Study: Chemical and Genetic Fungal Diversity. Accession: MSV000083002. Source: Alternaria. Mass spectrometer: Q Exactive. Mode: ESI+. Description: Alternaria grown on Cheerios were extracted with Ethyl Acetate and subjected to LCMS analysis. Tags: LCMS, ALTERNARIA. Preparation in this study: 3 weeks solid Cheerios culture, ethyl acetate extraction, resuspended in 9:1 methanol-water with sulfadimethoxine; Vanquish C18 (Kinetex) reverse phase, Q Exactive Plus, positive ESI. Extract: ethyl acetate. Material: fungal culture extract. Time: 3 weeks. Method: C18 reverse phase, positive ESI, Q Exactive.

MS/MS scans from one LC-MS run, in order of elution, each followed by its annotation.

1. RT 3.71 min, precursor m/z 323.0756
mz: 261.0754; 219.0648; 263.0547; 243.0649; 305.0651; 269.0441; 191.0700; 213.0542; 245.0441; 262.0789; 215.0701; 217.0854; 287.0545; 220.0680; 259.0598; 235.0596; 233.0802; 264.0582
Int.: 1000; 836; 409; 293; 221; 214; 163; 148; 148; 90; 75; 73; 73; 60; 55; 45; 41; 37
ion: C14H13O5+ loss of CH2O3; C12H11O4+ loss of C3H4O4; C13H11O6+ loss of C2H4O2; C14H11O4+ loss of CH4O4; C15H13O7+ loss of H2O; C15H9O5+ loss of 3 H2O; C11H11O3+ loss of C4H4O5; C13H9O3+ loss of C2H6O5; C13H9O5+ loss of C2H6O3; -; C13H11O3+ loss of C2H4O5; C13H13O3+ loss of C2H2O5; C15H11O6+ loss of 2 H2O; -; C14H11O5+ loss of CH2O2 + H2O; C12H11O5+ loss of C3H4O3; C13H13O4+ loss of C2H2O4; -
Annotation: Likely formula C15H14O8 ([M+H]+, ion C15H15O8+). Confidence 0.99.
Chance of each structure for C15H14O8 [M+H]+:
- COc1cc(O)c(C(=O)O)c(C2=CC(=O)OC2(C)CC(=O)O)c1, p=0.32
- COc1cc(O)c2c(c1)C1(CC(=O)O)OC(=O)CC1(C)OC2=O, p=0.08
- COc1cc(O)c2c(c1)C(=CC(=O)O)C(C)(CC(=O)O)OC2=O, p=0.06
- something else, p=0.54

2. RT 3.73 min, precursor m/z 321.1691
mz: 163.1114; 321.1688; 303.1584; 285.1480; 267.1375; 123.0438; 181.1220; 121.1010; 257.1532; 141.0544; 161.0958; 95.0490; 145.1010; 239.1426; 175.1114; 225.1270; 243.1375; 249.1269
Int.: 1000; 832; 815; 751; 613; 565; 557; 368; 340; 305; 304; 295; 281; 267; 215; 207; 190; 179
ion: C11H15O+ loss of C7H10O4; C18H25O5+ (precursor); C18H23O4+ loss of H2O; C18H21O3+ loss of 2 H2O; C18H19O2+ loss of 3 H2O; C7H7O2+ loss of C11H18O3; C11H17O2+ loss of C7H8O3; C9H13+; C17H21O2+ loss of CH2O2 + H2O; C7H9O3+ loss of C11H16O2; C11H13O+ loss of C7H12O4; C6H7O+; C11H13+ loss of C7H12O5; C17H19O+ loss of CH6O4; C12H15O+ loss of C6H10O4; C16H17O+ loss of C2H8O4; C16H19O2+ loss of C2H6O3; C18H17O+ loss of H8O4
Annotation: Composition C18H25O5+; not identified further. Confidence 1.00.

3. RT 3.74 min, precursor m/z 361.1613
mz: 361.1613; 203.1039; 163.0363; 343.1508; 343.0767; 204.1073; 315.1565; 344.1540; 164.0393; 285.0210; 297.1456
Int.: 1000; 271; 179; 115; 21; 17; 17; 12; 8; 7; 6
ion: C18H26NaO6+ (precursor); C11H16NaO2+ loss of C7H10O4; C7H8NaO3+ loss of C11H18O3; C18H24NaO5+ loss of H2O; -; -; C17H24NaO4+ loss of CH2O2; -; -; -; -
Annotation: Likely formula C18H26O6 ([M+Na]+, ion C18H26NaO6+). Confidence 0.93.

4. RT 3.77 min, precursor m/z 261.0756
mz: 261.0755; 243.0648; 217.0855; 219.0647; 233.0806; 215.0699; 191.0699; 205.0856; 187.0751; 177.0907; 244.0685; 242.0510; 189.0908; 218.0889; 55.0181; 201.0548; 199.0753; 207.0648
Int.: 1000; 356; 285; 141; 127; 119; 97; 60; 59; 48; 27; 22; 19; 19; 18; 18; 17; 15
ion: C14H13O5+ (precursor); C14H11O4+ loss of H2O; C13H13O3+ loss of CO2; C12H11O4+ loss of C2H2O; C13H13O4+ loss of CO; C13H11O3+ loss of CH2O2; C11H11O3+ loss of C3H2O2; C12H13O3+ loss of C2O2; C12H11O2+ loss of C2H2O3; C11H13O2+ loss of C3O3; -; -; C12H13O2+ loss of C2O3; -; C3H3O+; C12H9O3+ loss of C2H4O2; C13H11O2+ loss of CH2O3; C11H11O4+ loss of C3H2O
Annotation: Composition C14H13O5+; not identified further. Confidence 1.00. Co-elutes with 1, which gives this ion as a fragment: possibly formed in the source.

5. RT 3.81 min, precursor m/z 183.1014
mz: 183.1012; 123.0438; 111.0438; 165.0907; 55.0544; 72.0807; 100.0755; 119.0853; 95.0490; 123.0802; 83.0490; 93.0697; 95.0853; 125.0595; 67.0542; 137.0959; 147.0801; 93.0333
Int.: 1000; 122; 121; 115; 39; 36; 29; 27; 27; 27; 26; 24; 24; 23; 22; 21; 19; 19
ion: C10H15O3+ (precursor); C7H7O2+ loss of C3H8O; C6H7O2+ loss of C4H8O; C10H13O2+ loss of H2O; C4H7+ loss of C6H8O3; -; -; C9H11+ loss of CH2O2 + H2O; C6H7O+ loss of C4H8O2; C8H11O+ loss of C2H4O2; C5H7O+ loss of C5H8O2; C7H9+ loss of C3H6O3; C7H11+ loss of C3H4O3; C7H9O2+ loss of C3H6O; C5H7+ loss of C5H8O3; C9H13O+ loss of CH2O2; C10H11O+ loss of 2 H2O; C6H5O+ loss of C4H10O2
Annotation: Composition C10H15O3+; not identified further. Confidence 1.00.

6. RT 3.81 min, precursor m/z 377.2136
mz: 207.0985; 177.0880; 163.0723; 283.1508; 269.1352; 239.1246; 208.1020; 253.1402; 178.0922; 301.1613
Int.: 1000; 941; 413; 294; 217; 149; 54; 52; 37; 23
ion: C8H11N6O+ loss of C6H18O5; C7H9N6+; C6H7N6+; C11H19N6O3+ loss of C3H10O3; -; -; -; -; -; C11H21N6O4+ loss of C3H8O2
Annotation: C14H28N6O6, [M+H]+, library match (level 2). SMILES COCN(CO)c1nc(N(COC)COC)nc(N(COC)COC)n1

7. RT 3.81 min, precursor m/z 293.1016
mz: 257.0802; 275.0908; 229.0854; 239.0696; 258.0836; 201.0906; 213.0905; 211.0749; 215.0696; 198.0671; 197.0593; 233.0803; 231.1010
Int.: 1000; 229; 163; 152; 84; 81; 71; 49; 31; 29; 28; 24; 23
ion: C15H13O4+ loss of 2 H2O; C15H15O5+ loss of H2O; C14H13O3+ loss of CH2O2 + H2O; C15H11O3+ loss of 3 H2O; -; C13H13O2+ loss of C2H4O4; C14H13O2+ loss of CH4O4; C14H11O2+ loss of CH6O4; C13H11O3+ loss of C2H6O3; -; C13H9O2+ loss of C2H8O4; -; C14H15O3+ loss of CH2O3
Annotation: Putatively Altenuene (C15H16O6, [M+H]+): COc1cc(O)c2c(c1)C1=CC(O)C(O)CC1(C)OC2=O Isomers are not excluded. Class: Organoheterocyclic compounds / Benzopyrans.

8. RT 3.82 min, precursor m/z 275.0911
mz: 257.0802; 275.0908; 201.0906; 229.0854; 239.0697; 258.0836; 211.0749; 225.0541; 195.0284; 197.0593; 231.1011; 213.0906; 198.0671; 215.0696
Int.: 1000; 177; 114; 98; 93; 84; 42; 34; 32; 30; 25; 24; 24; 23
ion: C15H13O4+ loss of H2O; C15H15O5+ (precursor); C13H13O2+ loss of C2H2O3; C14H13O3+ loss of CH2O2; C15H11O3+ loss of 2 H2O; -; C14H11O2+ loss of CH2O2 + H2O; -; -; -; -; -; -; -
Annotation: Composition C15H15O5+; not identified further. Class: Benzopyrans. Confidence 1.00.

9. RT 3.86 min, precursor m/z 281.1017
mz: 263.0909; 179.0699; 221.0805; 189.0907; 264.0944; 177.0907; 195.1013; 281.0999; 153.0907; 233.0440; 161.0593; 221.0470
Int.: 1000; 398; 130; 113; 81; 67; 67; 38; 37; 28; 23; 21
ion: C14H15O5+ loss of H2O; C10H11O3+ loss of C4H6O3; C12H13O4+ loss of C2H4O2; C12H13O2+ loss of C2H4O4; -; C11H13O2+ loss of C3H4O4; C11H15O3+ loss of C3H2O3; C14H17O6+ (precursor); -; -; -; -
Annotation: Likely formula C14H16O6 ([M+H]+, ion C14H17O6+). Confidence 0.89.

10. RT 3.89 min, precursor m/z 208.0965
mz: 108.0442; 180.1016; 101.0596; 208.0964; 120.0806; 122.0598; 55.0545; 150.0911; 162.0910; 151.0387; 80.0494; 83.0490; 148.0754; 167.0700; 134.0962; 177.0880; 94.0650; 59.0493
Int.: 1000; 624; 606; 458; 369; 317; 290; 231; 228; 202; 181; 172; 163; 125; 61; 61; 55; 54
ion: C6H6NO+ loss of C5H8O2; C10H14NO2+ loss of CO; C5H9O2+ loss of C6H5NO; C11H14NO3+ (precursor); C8H10N+ loss of C3H4O3; C7H8NO+ loss of C4H6O2; C4H7+ loss of C7H7NO3; C9H12NO+ loss of C2H2O2; C10H12NO+ loss of CH2O2; C8H7O3+ loss of C3H7N; C5H6N+ loss of C6H8O3; C5H7O+ loss of C6H7NO2; C9H10NO+ loss of C2H4O2; C9H11O3+ loss of C2H3N; C9H12N+ loss of C2H2O3; -; C6H8N+ loss of C5H6O3; C3H7O+ loss of C8H7NO2
Annotation: Composition C11H14NO3+; not identified further. Confidence 0.99.
Chance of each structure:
- 5-[2-formyl-5-(hydroxymethyl)pyrrol-1-yl]pentanoic acid, O=Cc1ccc(CO)n1CCCCC(=O)O as [M+H-H2O]+ (in silico), p=0.06
- CC(C)C1C(=O)OCc2ccc(C=O)n21 as [M+H]+, p=0.06
- CC(CC(=O)O)Cn1c(C=O)ccc1CO as [M+H-H2O]+ (in silico), p=0.03
- something else, p=0.85

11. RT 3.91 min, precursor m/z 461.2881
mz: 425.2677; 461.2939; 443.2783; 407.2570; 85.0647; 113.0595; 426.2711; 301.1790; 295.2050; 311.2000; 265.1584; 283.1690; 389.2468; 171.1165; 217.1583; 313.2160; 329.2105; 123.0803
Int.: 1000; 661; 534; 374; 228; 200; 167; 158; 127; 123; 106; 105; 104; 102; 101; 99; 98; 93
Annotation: No confident match or formula.

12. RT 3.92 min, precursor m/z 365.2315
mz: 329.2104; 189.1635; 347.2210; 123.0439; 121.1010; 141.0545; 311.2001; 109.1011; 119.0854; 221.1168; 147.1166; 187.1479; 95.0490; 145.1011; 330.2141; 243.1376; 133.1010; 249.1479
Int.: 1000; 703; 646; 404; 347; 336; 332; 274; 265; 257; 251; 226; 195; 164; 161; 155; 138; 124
ion: C21H29O3+ loss of 2 H2O; C14H21+ loss of C7H12O5; C21H31O4+ loss of H2O; C7H7O2+; C9H13+; C7H9O3+; C21H27O2+ loss of 3 H2O; C8H13+; C9H11+; C13H17O3+ loss of C8H16O2; C11H15+; C14H19+ loss of C7H14O5; C6H7O+; C11H13+; -; -; C10H13+; C15H21O3+ loss of C6H12O2
Annotation: Composition C21H33O5+; not identified further. Confidence 1.00.

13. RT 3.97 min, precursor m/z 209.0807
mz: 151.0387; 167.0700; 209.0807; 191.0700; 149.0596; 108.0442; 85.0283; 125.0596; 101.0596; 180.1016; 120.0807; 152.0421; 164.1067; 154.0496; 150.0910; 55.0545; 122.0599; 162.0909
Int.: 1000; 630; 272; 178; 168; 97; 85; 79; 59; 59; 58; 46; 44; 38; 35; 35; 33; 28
ion: C8H7O3+ loss of C3H6O; C9H11O3+ loss of C2H2O; C11H13O4+ (precursor); C11H11O3+ loss of H2O; C9H9O2+ loss of C2H4O2; -; C4H5O2+ loss of C7H8O2; C7H9O2+ loss of C4H4O2; C5H9O2+ loss of C6H4O2; -; -; -; -; -; -; -; -; -
Annotation: Composition C11H13O4+; not identified further. Confidence 1.00.

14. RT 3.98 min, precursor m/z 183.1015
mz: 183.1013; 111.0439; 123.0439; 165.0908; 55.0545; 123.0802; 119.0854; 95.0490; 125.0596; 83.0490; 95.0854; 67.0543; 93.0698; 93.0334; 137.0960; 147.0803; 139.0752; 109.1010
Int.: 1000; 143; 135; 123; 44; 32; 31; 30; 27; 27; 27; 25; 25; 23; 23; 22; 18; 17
ion: C10H15O3+ (precursor); C6H7O2+ loss of C4H8O; C7H7O2+ loss of C3H8O; C10H13O2+ loss of H2O; C4H7+ loss of C6H8O3; C8H11O+ loss of C2H4O2; C9H11+ loss of CH2O2 + H2O; C6H7O+ loss of C4H8O2; C7H9O2+ loss of C3H6O; C5H7O+ loss of C5H8O2; C7H11+ loss of C3H4O3; C5H7+ loss of C5H8O3; C7H9+ loss of C3H6O3; C6H5O+ loss of C4H10O2; C9H13O+ loss of CH2O2; C10H11O+ loss of 2 H2O; C8H11O2+ loss of C2H4O; C8H13+ loss of C2H2O3
Annotation: Composition C10H15O3+; not identified further. Confidence 1.00.

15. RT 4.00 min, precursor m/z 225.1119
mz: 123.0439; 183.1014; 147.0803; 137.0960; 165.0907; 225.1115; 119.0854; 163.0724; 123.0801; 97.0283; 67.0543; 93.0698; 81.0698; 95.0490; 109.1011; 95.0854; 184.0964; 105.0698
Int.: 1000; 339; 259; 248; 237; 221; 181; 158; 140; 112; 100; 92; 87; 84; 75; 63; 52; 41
ion: C7H7O2+ loss of C5H10O2; C10H15O3+ loss of C2H2O; C10H11O+ loss of C2H6O3; C9H13O+ loss of C3H4O3; C10H13O2+ loss of C2H4O2; C12H17O4+ (precursor); C9H11+ loss of C3H6O4; -; C8H11O+ loss of C4H6O3; C5H5O2+ loss of C7H12O2; C5H7+ loss of C7H10O4; C7H9+ loss of C5H8O4; C6H9+ loss of C6H8O4; C6H7O+ loss of C6H10O3; C8H13+ loss of C4H4O4; C7H11+ loss of C5H6O4; -; C8H9+ loss of C4H8O4
Annotation: Likely formula C12H16O4 ([M+H]+, ion C12H17O4+). Confidence 0.98.

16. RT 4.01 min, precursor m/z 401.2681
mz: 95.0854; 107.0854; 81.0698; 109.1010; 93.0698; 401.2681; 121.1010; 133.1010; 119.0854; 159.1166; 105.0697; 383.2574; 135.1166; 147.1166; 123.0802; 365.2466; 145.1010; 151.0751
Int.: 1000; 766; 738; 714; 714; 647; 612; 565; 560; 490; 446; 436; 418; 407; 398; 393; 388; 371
ion: C7H11+; C8H11+; C6H9+; C8H13+; C7H9+; C25H37O4+ (precursor); C9H13+; C10H13+; C9H11+; C12H15+; C8H9+; C25H35O3+ loss of H2O; C10H15+; C11H15+; C8H11O+; C25H33O2+ loss of 2 H2O; C11H13+; C9H11O2+
Annotation: Composition C25H37O4+; not identified further. Confidence 1.00.

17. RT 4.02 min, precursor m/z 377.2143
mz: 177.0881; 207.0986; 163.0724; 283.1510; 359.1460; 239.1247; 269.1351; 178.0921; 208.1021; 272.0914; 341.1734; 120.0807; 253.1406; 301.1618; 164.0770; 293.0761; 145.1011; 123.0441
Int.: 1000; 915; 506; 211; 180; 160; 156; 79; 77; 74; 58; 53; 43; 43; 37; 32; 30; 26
ion: C7H9N6+; C8H11N6O+ loss of C6H18O5; C6H7N6+; C11H19N6O3+ loss of C3H10O3; -; -; -; -; -; -; -; -; -; C11H21N6O4+ loss of C3H8O2; -; -; -; -
Annotation: Level 2: C14H28N6O6 | [M+H]+ | COCN(CO)c1nc(N(COC)COC)nc(N(COC)COC)n1 Stereochemistry is not determined.

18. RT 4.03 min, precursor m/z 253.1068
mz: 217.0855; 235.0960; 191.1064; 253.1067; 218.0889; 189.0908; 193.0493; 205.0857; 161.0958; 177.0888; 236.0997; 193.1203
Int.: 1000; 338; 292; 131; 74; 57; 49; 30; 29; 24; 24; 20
ion: C13H13O3+ loss of 2 H2O; C13H15O4+ loss of H2O; C12H15O2+ loss of CH2O3; C13H17O5+ (precursor); -; C12H13O2+ loss of CH2O2 + H2O; C10H9O4+ loss of C3H8O; -; -; -; -; -
Annotation: Likely formula C13H16O5 ([M+H]+, ion C13H17O5+). Confidence 0.98.

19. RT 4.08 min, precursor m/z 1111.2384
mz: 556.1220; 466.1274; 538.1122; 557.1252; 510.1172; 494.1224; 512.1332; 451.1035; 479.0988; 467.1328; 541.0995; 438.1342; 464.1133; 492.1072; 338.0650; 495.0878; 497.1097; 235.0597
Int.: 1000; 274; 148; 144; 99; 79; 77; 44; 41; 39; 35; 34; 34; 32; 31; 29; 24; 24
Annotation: Unassigned.

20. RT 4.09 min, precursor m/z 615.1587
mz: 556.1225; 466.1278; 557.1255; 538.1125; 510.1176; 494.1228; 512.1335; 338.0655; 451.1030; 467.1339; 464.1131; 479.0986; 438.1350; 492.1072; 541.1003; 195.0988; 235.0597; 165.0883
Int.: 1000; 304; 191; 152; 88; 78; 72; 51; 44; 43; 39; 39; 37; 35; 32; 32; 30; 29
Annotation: No annotation.

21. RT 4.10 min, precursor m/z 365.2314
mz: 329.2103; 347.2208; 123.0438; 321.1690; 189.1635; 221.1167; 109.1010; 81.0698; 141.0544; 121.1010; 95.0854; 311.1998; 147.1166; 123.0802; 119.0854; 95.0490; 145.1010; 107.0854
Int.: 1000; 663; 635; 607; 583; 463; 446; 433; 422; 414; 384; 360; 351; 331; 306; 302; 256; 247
ion: C21H29O3+ loss of 2 H2O; C21H31O4+ loss of H2O; C7H7O2+; C18H25O5+ loss of C3H8; C14H21+ loss of C7H12O5; C13H17O3+ loss of C8H16O2; C8H13+; C6H9+; C7H9O3+; C9H13+; C7H11+; C21H27O2+ loss of 3 H2O; C11H15+; C8H11O+; C9H11+; C6H7O+; C11H13+; C8H11+
Annotation: Composition C21H33O5+; not identified further. Confidence 1.00.

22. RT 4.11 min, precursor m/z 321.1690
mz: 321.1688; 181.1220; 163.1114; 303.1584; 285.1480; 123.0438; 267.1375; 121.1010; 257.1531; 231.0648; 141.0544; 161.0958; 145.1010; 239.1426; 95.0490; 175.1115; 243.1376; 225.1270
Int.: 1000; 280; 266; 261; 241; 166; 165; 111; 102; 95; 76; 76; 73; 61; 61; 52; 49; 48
ion: C18H25O5+ (precursor); C11H17O2+ loss of C7H8O3; C11H15O+ loss of C7H10O4; C18H23O4+ loss of H2O; C18H21O3+ loss of 2 H2O; C7H7O2+ loss of C11H18O3; C18H19O2+ loss of 3 H2O; C9H13+; C17H21O2+ loss of CH2O2 + H2O; -; C7H9O3+ loss of C11H16O2; C11H13O+ loss of C7H12O4; C11H13+ loss of C7H12O5; C17H19O+ loss of CH6O4; C6H7O+; C12H15O+ loss of C6H10O4; C16H19O2+ loss of C2H6O3; C16H17O+ loss of C2H8O4
Annotation: Composition C18H25O5+; not identified further. Confidence 1.00.

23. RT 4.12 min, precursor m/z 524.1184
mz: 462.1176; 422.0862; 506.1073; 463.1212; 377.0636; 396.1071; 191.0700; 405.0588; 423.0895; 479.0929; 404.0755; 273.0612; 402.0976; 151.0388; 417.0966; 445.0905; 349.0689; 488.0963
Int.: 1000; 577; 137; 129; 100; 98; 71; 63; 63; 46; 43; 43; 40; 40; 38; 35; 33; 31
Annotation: Unknown.

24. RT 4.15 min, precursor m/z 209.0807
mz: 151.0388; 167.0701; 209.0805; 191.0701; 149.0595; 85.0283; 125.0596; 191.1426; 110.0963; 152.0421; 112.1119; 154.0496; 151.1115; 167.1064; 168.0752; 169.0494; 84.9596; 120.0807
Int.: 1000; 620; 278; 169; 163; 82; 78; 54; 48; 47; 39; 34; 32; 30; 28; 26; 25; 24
ion: C8H7O3+ loss of C3H6O; C9H11O3+ loss of C2H2O; C11H13O4+ (precursor); C11H11O3+ loss of H2O; C9H9O2+ loss of C2H4O2; C4H5O2+ loss of C7H8O2; C7H9O2+ loss of C4H4O2; -; -; -; -; -; -; -; -; -; -; -
Annotation: Composition C11H13O4+; not identified further. Confidence 1.00.

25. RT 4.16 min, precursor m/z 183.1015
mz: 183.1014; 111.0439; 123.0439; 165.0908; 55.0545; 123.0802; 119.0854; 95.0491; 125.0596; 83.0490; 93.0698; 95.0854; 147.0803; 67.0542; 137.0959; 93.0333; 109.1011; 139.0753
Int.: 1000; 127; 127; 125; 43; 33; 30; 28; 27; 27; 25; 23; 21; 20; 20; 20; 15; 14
ion: C10H15O3+ (precursor); C6H7O2+ loss of C4H8O; C7H7O2+ loss of C3H8O; C10H13O2+ loss of H2O; C4H7+ loss of C6H8O3; C8H11O+ loss of C2H4O2; C9H11+ loss of CH2O2 + H2O; C6H7O+ loss of C4H8O2; C7H9O2+ loss of C3H6O; C5H7O+ loss of C5H8O2; C7H9+ loss of C3H6O3; C7H11+ loss of C3H4O3; C10H11O+ loss of 2 H2O; C5H7+ loss of C5H8O3; C9H13O+ loss of CH2O2; C6H5O+ loss of C4H10O2; C8H13+ loss of C2H2O3; C8H11O2+ loss of C2H4O
Annotation: Composition C10H15O3+; not identified further. Confidence 1.00.

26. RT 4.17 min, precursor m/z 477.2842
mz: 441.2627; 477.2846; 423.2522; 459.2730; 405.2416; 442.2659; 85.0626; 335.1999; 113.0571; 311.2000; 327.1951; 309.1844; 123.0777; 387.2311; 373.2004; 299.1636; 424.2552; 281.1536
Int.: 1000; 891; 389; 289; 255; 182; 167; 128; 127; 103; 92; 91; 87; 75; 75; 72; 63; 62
ion: C27H37O5+ loss of 2 H2O; C27H41O7+ (precursor); C27H35O4+ loss of 3 H2O; C27H39O6+ loss of H2O; C27H33O3+ loss of H8O4; -; -; -; -; C21H27O2+ loss of C6H14O5; C21H27O3+ loss of C6H14O4; -; -; C27H31O2+ loss of H10O5; C22H29O5+ loss of C5H12O2; C19H23O3+ loss of C8H18O4; -; -
Annotation: Composition C27H41O7+; not identified further. Confidence 1.00.

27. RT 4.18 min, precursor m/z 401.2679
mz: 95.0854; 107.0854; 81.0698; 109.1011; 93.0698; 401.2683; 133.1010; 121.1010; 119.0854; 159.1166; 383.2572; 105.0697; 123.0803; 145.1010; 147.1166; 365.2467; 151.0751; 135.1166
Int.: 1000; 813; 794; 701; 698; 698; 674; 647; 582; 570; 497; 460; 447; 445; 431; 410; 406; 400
ion: C7H11+; C8H11+; C6H9+; C8H13+; C7H9+; C25H37O4+ (precursor); C10H13+; C9H13+; C9H11+; C12H15+; C25H35O3+ loss of H2O; C8H9+; C8H11O+; C11H13+; C11H15+; C25H33O2+ loss of 2 H2O; C9H11O2+; C10H15+
Annotation: Composition C25H37O4+; not identified further. Confidence 1.00.

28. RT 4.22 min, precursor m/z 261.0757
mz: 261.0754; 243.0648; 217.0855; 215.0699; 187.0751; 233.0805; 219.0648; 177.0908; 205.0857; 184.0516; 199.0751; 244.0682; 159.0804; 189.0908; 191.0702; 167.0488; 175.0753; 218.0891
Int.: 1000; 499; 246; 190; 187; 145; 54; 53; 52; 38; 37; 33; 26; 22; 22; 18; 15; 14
ion: C14H13O5+ (precursor); C14H11O4+ loss of H2O; C13H13O3+ loss of CO2; C13H11O3+ loss of CH2O2; C12H11O2+ loss of C2H2O3; C13H13O4+ loss of CO; C12H11O4+ loss of C2H2O; C11H13O2+ loss of C3O3; C12H13O3+ loss of C2O2; -; C13H11O2+ loss of CH2O3; -; C11H11O+ loss of C3H2O4; C12H13O2+ loss of C2O3; C11H11O3+ loss of C3H2O2; -; -; -
Annotation: Likely formula C14H12O5 ([M+H]+, ion C14H13O5+). Confidence 0.88.
Chance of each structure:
- 1-deoxyrubralactone, COc1cc(O)c2c(=O)oc3c(c2c1)C(C)CC3=O as [M+H]+, p=0.09
- Alternarienonic acid, COc1cc(O)c(C(=O)O)c(C2=C(C)CC(O)C2=O)c1 as [M+H-H2O]+, p=0.07
- something else, p=0.84

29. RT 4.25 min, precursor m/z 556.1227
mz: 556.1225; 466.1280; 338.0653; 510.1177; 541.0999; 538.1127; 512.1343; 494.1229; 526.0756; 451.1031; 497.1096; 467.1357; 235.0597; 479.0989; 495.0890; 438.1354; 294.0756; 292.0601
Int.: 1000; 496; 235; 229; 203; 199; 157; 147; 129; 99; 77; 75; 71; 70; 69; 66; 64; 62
ion: C30H22NO10+ (precursor); C28H20NO6+ loss of C2H2O4; C18H12NO6+; C29H20NO8+ loss of CH2O2; C29H19NO10+•; C30H20NO9+ loss of H2O; C29H22NO8+ loss of CO2; C29H20NO7+ loss of CH2O3; C28H16NO10+ loss of C2H6; C24H19O9+ loss of C6H3NO; C28H19NO8+•; C28H21NO6+•; C12H11O5+; C28H17NO7+•; -; -; C17H12NO4+; C17H10NO4+
Annotation: Likely formula C30H21NO10 ([M+H]+, ion C30H22NO10+). Confidence 0.97.
